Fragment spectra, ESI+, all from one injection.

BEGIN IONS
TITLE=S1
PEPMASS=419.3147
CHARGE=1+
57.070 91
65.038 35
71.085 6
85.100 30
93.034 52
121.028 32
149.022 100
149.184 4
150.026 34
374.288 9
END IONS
Assigned ions: 149.022 C8H5O3+, 57.070 C4H9+. C26H42O4, seen as [M+H]+. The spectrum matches Diisononyl phthalate, CC(C)CCCCCCOC(=O)c1ccccc1C(=O)OCCCCCCC(C)C (MSI level 2). A positional isomer or stereoisomer could give the same spectrum. Compound class: Benzene and substituted derivatives. Retention time: 20.3 min.

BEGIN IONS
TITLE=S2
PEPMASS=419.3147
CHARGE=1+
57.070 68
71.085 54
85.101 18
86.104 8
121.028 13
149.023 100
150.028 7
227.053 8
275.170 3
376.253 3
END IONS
Diisononyl phthalate, C26H42O4, [M+H]+, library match (level 2). SMILES CC(C)CCCCCCOC(=O)c1ccccc1C(=O)OCCCCCCC(C)C Ambiguous: Maxacalcitol (C=C1C(=CC=C2CCCC3(C)C2CCC3C(C)OCCC(C)(C)O)CC(O)CC1O) fits too. Class: Benzenoids / Benzene and substituted derivatives. Retention time: 20.3 min.

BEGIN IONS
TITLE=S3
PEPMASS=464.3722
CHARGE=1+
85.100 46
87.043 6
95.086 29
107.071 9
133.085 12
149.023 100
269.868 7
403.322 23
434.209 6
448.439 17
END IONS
Ion formula C28H50NO4+; adduct and structure open. Class: Benzene and substituted derivatives. Retention time: 20.3 min.

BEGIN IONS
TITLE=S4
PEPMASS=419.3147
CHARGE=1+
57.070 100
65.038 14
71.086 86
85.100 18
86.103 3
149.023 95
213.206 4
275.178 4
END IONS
Fragments: 149.023 C8H5O3+, 71.086 C5H11+, 65.038 C5H5+, 57.070 C4H9+. Level 2: Diisononyl phthalate | C26H42O4 | [M+H]+ | CC(C)CCCCCCOC(=O)c1ccccc1C(=O)OCCCCCCC(C)C A positional isomer or stereoisomer could give the same spectrum. Class: Benzene and substituted derivatives. Retention time: 20.3 min.

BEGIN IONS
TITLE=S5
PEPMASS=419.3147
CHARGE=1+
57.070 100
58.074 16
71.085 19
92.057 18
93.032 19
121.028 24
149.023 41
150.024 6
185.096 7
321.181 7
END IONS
Fragments: 149.023 C8H5O3+, 57.070 C4H9+. Level 3: C26H42O4 | [M+H]+ | Diisononyl phthalate or isomer | C(CCCCCC(C)C)OC(=O)c1ccccc1C(=O)OCCCCCCC(C)C. (Benzenoids / Benzene and substituted derivatives). Retention time: 20.4 min.

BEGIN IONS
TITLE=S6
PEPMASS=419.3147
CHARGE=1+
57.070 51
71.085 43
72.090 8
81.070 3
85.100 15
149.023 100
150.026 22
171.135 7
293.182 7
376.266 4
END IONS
Level 2: Diisononyl phthalate | C26H42O4 | [M+H]+ | CC(C)CCCCCCOC(=O)c1ccccc1C(=O)OCCCCCCC(C)C Stereochemistry is not determined. Compound class: Benzenoids > Benzene and substituted derivatives. Retention time: 20.4 min.

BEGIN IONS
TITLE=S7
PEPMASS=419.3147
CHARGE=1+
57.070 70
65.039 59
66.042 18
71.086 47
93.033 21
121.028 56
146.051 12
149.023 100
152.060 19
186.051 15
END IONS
Assigned ions: 149.023 C8H5O3+, 65.039 C5H5+, 57.070 C4H9+. Level 2: Diisononyl phthalate | C26H42O4 | [M+H]+ | CC(C)CCCCCCOC(=O)c1ccccc1C(=O)OCCCCCCC(C)C No standard was run, so an isomer is possible. Class: Benzenoids > Benzene and substituted derivatives. Retention time: 20.5 min.

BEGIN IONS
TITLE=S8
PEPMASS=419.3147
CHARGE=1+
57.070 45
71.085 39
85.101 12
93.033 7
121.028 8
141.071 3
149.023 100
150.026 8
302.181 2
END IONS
Peaks explained: 149.023 C8H5O3+, 121.028 C7H5O2+, 93.033 C6H5O+, 85.101 C6H13+, 71.085 C5H11+, 57.070 C4H9+. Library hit: Diisononyl phthalate; C26H42O4; [M+H]+; CC(C)CCCCCCOC(=O)c1ccccc1C(=O)OCCCCCCC(C)C. Stereochemistry is not determined. Belongs to Benzenoids / Benzene and substituted derivatives. Retention time: 20.5 min.

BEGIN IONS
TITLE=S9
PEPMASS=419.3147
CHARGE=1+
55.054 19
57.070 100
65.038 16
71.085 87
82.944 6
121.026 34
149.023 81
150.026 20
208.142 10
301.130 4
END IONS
Fragments: 149.023 C8H5O3+, 71.085 C5H11+, 65.038 C5H5+, 57.070 C4H9+. C26H42O4, seen as [M+H]+. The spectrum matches Diisononyl phthalate, c1ccc(C(=O)OCCCCCCC(C)C)c(C(=O)OCCCCCCC(C)C)c1 (MSI level 2). A positional isomer or stereoisomer could give the same spectrum. Belongs to Benzenoids > Benzene and substituted derivatives. Retention time: 20.5 min.

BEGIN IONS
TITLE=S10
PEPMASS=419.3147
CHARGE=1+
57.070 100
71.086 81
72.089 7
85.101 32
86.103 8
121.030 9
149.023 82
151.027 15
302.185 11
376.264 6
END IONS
[M+H]+, C26H42O4, CC(C)CCCCCCOC(=O)c1ccccc1C(=O)OCCCCCCC(C)C, Diisononyl phthalate [level 2] No standard was run, so an isomer is possible. Compound class: Benzene and substituted derivatives. Retention time: 20.5 min.

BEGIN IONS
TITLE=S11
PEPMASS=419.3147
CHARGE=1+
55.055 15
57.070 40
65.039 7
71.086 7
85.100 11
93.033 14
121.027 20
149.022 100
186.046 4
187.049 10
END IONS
Fragments: 149.022 C8H5O3+, 57.070 C4H9+. Putatively Diisononyl phthalate (C26H42O4, [M+H]+): CC(C)CCCCCCOC(=O)c1ccccc1C(=O)OCCCCCCC(C)C Isomers are not excluded. Compound class: Benzenoids > Benzene and substituted derivatives. Retention time: 20.5 min.

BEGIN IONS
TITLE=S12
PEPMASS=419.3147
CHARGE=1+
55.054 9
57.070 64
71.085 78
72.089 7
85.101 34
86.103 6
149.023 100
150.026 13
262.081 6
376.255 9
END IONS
Peaks explained: 149.023 C8H5O3+, 85.101 C6H13+, 71.085 C5H11+, 57.070 C4H9+. C26H42O4, seen as [M+H]+. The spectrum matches Diisononyl phthalate, CC(C)CCCCCCOC(=O)c1ccccc1C(=O)OCCCCCCC(C)C (MSI level 2). Regioisomers cannot be ruled out by MS2. Compound class: Benzenoids > Benzene and substituted derivatives. Retention time: 20.6 min.

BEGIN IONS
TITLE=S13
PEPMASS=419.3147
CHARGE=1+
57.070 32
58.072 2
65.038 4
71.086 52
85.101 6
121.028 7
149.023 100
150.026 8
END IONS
Level 2: Diisononyl phthalate | C26H42O4 | [M+H]+ | CC(C)CCCCCCOC(=O)c1ccccc1C(=O)OCCCCCCC(C)C Regioisomers cannot be ruled out by MS2. Class: Benzenoids > Benzene and substituted derivatives. Retention time: 20.7 min.

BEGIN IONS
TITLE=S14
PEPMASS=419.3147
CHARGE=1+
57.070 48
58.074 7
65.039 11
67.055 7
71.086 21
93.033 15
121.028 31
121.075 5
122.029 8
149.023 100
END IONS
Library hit: Diisononyl phthalate; C26H42O4; [M+H]+; CC(C)CCCCCCOC(=O)c1ccccc1C(=O)OCCCCCCC(C)C. Regioisomers cannot be ruled out by MS2. Belongs to Benzene and substituted derivatives. Retention time: 20.7 min.

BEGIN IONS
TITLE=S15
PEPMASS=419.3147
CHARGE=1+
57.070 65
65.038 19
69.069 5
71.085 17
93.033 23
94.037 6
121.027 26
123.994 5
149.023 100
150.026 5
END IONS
[M+H]+, C26H42O4, CC(C)CCCCCCOC(=O)c1ccccc1C(=O)OCCCCCCC(C)C, Diisononyl phthalate [level 2] Stereochemistry is not determined. Compound class: Benzene and substituted derivatives. Retention time: 20.8 min.

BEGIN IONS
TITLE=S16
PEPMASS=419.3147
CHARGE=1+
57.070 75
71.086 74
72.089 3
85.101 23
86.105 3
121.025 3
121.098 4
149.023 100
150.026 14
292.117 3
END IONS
Diisononyl phthalate, C26H42O4, [M+H]+, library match (level 2). SMILES CC(C)CCCCCCOC(=O)c1ccccc1C(=O)OCCCCCCC(C)C Regioisomers cannot be ruled out by MS2. Compound class: Benzenoids > Benzene and substituted derivatives. Retention time: 20.8 min.

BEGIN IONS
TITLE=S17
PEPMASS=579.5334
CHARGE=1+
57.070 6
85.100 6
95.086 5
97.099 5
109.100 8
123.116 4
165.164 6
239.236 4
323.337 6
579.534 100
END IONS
Fragment formulas: 165.164 C12H21+, 123.116 C9H15+, 109.100 C8H13+, 95.086 C7H11+, 85.100 C6H13+, 57.070 C4H9+. Ion formula C37H71O4+; adduct and structure open. Class: Glycerolipids. Retention time: 21.0 min.

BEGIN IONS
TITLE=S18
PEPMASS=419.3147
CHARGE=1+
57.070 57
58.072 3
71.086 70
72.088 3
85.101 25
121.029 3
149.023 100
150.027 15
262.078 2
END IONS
Level 2: Diisononyl phthalate | C26H42O4 | [M+H]+ | CC(C)CCCCCCOC(=O)c1ccccc1C(=O)OCCCCCCC(C)C Isomers are not excluded. Class: Benzenoids / Benzene and substituted derivatives. Retention time: 21.1 min.

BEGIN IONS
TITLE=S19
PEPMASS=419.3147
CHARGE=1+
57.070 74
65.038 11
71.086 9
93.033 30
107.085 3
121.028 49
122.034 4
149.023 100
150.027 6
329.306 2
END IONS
Fragments: 149.023 C8H5O3+, 121.028 C7H5O2+, 93.033 C6H5O+, 57.070 C4H9+. [M+H]+ of Diisononyl phthalate (C26H42O4); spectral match. C(=O)(OCCCCCCC(C)C)c1ccccc1C(=O)OCCCCCCC(C)C A positional isomer or stereoisomer could give the same spectrum. Class: Benzenoids / Benzene and substituted derivatives. Retention time: 21.1 min.

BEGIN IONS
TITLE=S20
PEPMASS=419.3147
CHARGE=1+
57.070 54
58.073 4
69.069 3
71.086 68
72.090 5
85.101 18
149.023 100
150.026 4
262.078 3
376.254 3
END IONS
Fragments: 149.023 C8H5O3+, 85.101 C6H13+, 71.086 C5H11+, 57.070 C4H9+. [M+H]+ of Diisononyl phthalate (C26H42O4); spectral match. CC(C)CCCCCCOC(=O)c1ccccc1C(=O)OCCCCCCC(C)C Isomers are not excluded. (Benzenoids / Benzene and substituted derivatives). Retention time: 21.1 min.

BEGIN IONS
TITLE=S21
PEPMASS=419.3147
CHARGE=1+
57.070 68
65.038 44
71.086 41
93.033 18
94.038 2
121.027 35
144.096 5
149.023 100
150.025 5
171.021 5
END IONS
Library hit: Diisononyl phthalate; C26H42O4; [M+H]+; CC(C)CCCCCCOC(=O)c1ccccc1C(=O)OCCCCCCC(C)C. A positional isomer or stereoisomer could give the same spectrum. (Benzene and substituted derivatives). Retention time: 21.3 min.

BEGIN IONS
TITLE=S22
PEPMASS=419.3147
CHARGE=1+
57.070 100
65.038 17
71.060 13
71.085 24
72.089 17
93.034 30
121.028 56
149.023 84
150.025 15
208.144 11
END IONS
Putatively Diisononyl phthalate (C26H42O4, [M+H]+): CC(C)CCCCCCOC(=O)c1ccccc1C(=O)OCCCCCCC(C)C Isomers are not excluded. Class: Benzenoids > Benzene and substituted derivatives. Retention time: 21.3 min.

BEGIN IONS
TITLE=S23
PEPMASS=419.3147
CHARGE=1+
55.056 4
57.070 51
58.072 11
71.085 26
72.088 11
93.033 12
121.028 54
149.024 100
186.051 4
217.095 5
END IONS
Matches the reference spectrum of Diisononyl phthalate. Formula C26H42O4, ion [M+H]+, structure CC(C)CCCCCCOC(=O)c1ccccc1C(=O)OCCCCCCC(C)C. Regioisomers cannot be ruled out by MS2. (Benzenoids / Benzene and substituted derivatives). Retention time: 21.4 min.

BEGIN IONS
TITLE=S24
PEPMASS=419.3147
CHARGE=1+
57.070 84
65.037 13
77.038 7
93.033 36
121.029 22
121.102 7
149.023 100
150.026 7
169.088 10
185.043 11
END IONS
Diisononyl phthalate, C26H42O4, [M+H]+, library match (level 2). SMILES CC(C)CCCCCCOC(=O)c1ccccc1C(=O)OCCCCCCC(C)C Isomers are not excluded. Class: Benzenoids > Benzene and substituted derivatives. Retention time: 21.5 min.

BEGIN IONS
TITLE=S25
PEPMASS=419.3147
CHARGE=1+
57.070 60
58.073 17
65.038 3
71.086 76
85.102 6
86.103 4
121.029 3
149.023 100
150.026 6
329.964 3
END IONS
Putatively Diisononyl phthalate (C26H42O4, [M+H]+): CC(C)CCCCCCOC(=O)c1ccccc1C(=O)OCCCCCCC(C)C Could also be Maxacalcitol (C=C1C(=CC=C2CCCC3(C)C2CCC3C(C)OCCC(C)(C)O)CC(O)CC1O). Compound class: Benzene and substituted derivatives. Retention time: 21.5 min.

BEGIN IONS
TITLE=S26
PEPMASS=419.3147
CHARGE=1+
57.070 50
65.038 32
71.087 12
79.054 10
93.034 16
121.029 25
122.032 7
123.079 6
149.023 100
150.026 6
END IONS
Fragments: 149.023 C8H5O3+, 65.038 C5H5+, 57.070 C4H9+. Putatively Diisononyl phthalate (C26H42O4, [M+H]+): CC(C)CCCCCCOC(=O)c1ccccc1C(=O)OCCCCCCC(C)C Regioisomers cannot be ruled out by MS2. (Benzenoids / Benzene and substituted derivatives). Retention time: 21.5 min.

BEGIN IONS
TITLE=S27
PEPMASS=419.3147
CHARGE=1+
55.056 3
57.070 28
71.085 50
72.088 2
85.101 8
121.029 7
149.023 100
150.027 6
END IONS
Fragment formulas: 149.023 C8H5O3+, 71.085 C5H11+, 57.070 C4H9+. Level 2: Diisononyl phthalate | C26H42O4 | [M+H]+ | CC(C)CCCCCCOC(=O)c1ccccc1C(=O)OCCCCCCC(C)C Could also be Maxacalcitol (C=C1C(=CC=C2CCCC3(C)C2CCC3C(C)OCCC(C)(C)O)CC(O)CC1O). (Benzenoids > Benzene and substituted derivatives). Retention time: 21.5 min.

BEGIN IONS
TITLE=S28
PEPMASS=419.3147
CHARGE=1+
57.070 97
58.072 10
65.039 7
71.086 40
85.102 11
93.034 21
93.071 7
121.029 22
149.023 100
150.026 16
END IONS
C26H42O4, seen as [M+H]+. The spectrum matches Diisononyl phthalate, C(CCCCOC(=O)c1ccccc1C(=O)OCCCCCCC(C)C)CC(C)C (MSI level 2). Stereochemistry is not determined. Class: Benzenoids / Benzene and substituted derivatives. Retention time: 21.6 min.

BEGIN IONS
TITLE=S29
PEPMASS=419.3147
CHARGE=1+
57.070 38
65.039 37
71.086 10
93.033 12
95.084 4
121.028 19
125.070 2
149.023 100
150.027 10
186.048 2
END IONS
Fragment formulas: 149.023 C8H5O3+, 121.028 C7H5O2+, 65.039 C5H5+, 57.070 C4H9+. [M+H]+, C26H42O4, CC(C)CCCCCCOC(=O)c1ccccc1C(=O)OCCCCCCC(C)C, Diisononyl phthalate [level 2] Isomers are not excluded. Compound class: Benzene and substituted derivatives. Retention time: 21.6 min.

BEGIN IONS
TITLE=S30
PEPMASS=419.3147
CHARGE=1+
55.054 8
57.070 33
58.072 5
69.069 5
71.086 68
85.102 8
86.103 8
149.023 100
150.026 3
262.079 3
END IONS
Fragment formulas: 149.023 C8H5O3+, 85.102 C6H13+, 71.086 C5H11+, 57.070 C4H9+. Diisononyl phthalate, C26H42O4, [M+H]+, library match (level 2). SMILES CC(C)CCCCCCOC(=O)c1ccccc1C(=O)OCCCCCCC(C)C Regioisomers cannot be ruled out by MS2. Class: Benzene and substituted derivatives. Retention time: 21.7 min.

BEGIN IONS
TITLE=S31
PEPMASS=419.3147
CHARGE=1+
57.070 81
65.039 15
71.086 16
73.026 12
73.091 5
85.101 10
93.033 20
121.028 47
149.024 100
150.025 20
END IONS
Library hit: Diisononyl phthalate; C26H42O4; [M+H]+; C(CCCCC(C)C)COC(=O)c1ccccc1C(=O)OCCCCCCC(C)C. Regioisomers cannot be ruled out by MS2. Class: Benzenoids > Benzene and substituted derivatives. Retention time: 21.7 min.

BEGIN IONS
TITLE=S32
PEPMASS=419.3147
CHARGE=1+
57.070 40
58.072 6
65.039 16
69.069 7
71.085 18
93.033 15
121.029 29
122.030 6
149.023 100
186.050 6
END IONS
Main product ions: 149.023 C8H5O3+, 121.029 C7H5O2+, 57.070 C4H9+. [M+H]+, C26H42O4, CC(C)CCCCCCOC(=O)c1ccccc1C(=O)OCCCCCCC(C)C, Diisononyl phthalate [level 2] Stereochemistry is not determined. Class: Benzenoids / Benzene and substituted derivatives. Retention time: 21.7 min.

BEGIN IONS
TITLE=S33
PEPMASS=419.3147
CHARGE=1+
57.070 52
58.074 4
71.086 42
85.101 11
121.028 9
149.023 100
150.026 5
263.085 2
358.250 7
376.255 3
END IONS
[M+H]+, C26H42O4, CC(C)CCCCCCOC(=O)c1ccccc1C(=O)OCCCCCCC(C)C, Diisononyl phthalate [level 2] No standard was run, so an isomer is possible. Compound class: Benzenoids / Benzene and substituted derivatives. Retention time: 21.9 min.

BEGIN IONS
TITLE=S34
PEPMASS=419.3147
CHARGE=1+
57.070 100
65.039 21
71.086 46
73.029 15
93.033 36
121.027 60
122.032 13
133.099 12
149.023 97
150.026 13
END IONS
Main product ions: 149.023 C8H5O3+, 93.033 C6H5O+, 71.086 C5H11+, 57.070 C4H9+. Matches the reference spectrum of Diisononyl phthalate. Formula C26H42O4, ion [M+H]+, structure CC(C)CCCCCCOC(=O)c1ccccc1C(=O)OCCCCCCC(C)C. A positional isomer or stereoisomer could give the same spectrum. Compound class: Benzenoids / Benzene and substituted derivatives. Retention time: 21.9 min.

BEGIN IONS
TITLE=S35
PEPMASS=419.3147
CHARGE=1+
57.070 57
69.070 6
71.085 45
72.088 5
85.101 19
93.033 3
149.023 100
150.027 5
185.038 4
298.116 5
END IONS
Assigned ions: 149.023 C8H5O3+, 85.101 C6H13+, 71.085 C5H11+, 57.070 C4H9+. Putatively Diisononyl phthalate (C26H42O4, [M+H]+): CC(C)CCCCCCOC(=O)c1ccccc1C(=O)OCCCCCCC(C)C Isomers are not excluded. (Benzene and substituted derivatives). Retention time: 21.9 min.

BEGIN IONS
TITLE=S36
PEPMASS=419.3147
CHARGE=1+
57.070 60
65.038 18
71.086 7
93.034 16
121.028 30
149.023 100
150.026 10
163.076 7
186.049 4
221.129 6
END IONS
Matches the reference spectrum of Diisononyl phthalate. Formula C26H42O4, ion [M+H]+, structure CC(C)CCCCCCOC(=O)c1ccccc1C(=O)OCCCCCCC(C)C. No standard was run, so an isomer is possible. Class: Benzene and substituted derivatives. Retention time: 21.9 min.

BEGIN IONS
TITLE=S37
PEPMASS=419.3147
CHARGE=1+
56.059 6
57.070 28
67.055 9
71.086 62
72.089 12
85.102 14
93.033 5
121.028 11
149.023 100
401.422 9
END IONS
[M+H]+ of Diisononyl phthalate (C26H42O4); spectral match. CC(C)CCCCCCOC(=O)c1ccccc1C(=O)OCCCCCCC(C)C Ambiguous: Maxacalcitol (C=C1C(=CC=C2CCCC3(C)C2CCC3C(C)OCCC(C)(C)O)CC(O)CC1O) fits too. Class: Benzenoids > Benzene and substituted derivatives. Retention time: 22.1 min.

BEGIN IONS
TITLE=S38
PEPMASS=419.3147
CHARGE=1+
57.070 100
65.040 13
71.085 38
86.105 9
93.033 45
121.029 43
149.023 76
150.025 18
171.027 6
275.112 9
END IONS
Neutral formula C26H42O4 ([M+H]+); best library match Diisononyl phthalate, SMILES CC(C)CCCCCCOC(=O)c1ccccc1C(=O)OCCCCCCC(C)C. A positional isomer or stereoisomer could give the same spectrum. Compound class: Benzenoids / Benzene and substituted derivatives. Retention time: 22.1 min.

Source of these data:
Organism or sample type: Tolypocladium inflatum
Instrument: 6545 Q-TOF LC/MS
Preparation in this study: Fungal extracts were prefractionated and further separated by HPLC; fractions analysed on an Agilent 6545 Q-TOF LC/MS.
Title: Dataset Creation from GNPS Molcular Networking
